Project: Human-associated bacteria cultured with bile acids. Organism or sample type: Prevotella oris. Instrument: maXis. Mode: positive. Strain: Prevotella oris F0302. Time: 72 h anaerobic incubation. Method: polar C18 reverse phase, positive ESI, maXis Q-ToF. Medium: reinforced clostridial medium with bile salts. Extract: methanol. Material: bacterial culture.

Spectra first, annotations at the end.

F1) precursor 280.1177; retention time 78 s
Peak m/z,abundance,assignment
150.0768,10000,C5H12NO4+
120.0812,4438,C8H10N+
234.1122,3242,C13H16NO3+ (loss of CH2O2)
136.0622,2610,
183.9137,1631,
130.0650,1576,C9H8N+
198.0920,1477,C13H12NO+ (loss of CH6O4)
132.0662,1214,C5H10NO3+
131.0546,1168,
132.0774,1168,
87.0316,1132,
216.1020,978,C13H14NO2+ (loss of CH2O2 + H2O)
85.0291,915,C4H5O2+
173.0905,887,
83.0612,879,
103.0540,879,C8H7+
112.0356,870,
162.0912,870,C10H12NO+
F2) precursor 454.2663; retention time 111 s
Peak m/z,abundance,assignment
215.1380,10000,C10H19N2O3+
129.1030,6831,C6H13N2O+
84.0797,2874,
240.1356,1605,
254.1505,1592,C12H20N3O3+
216.1424,1182,
309.1964,1050,C20H25N2O+
241.1365,964,
127.0888,759,
86.0949,726,
110.0697,588,
337.1791,522,
129.0659,489,C5H9N2O2+
292.1320,489,C19H18NO2+
212.1410,482,
190.9679,469,
170.1383,449,
116.0711,443,C5H10NO2+
F3) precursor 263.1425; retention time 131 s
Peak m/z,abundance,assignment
86.0962,10000,C5H12N+
195.0762,2289,
167.0803,1600,
84.0813,1292,C5H10N+
104.0527,990,C4H10NS+
244.1626,905,
120.0806,820,C8H10N+
157.1348,793,
87.0988,708,
110.0717,459,
129.1022,426,C6H13N2O+
147.1124,426,C6H15N2O2+
99.0756,420,
116.0743,400,
122.0682,400,
130.0489,400,C5H8NO3+
133.0887,361,
118.0666,334,

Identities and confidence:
F1 (280.1177): Ion formula probably C14H18NO5+.
F2 (454.2663): Likely formula C21H35N5O6 ([M+H]+, ion C21H36N5O6+). Class: Polypeptides.
Ranked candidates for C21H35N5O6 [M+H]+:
  22% CC(C)C(NC(=O)C1CCCN1C(=O)C(CCCCN)NC(=O)C1CCC(=O)N1)C(=O)O (in silico)
  78% something else
F3 (263.1425): Likely formula C11H22N2O3S ([M+H]+, ion C11H23N2O3S+). Class: Carboxylic acids and derivatives.
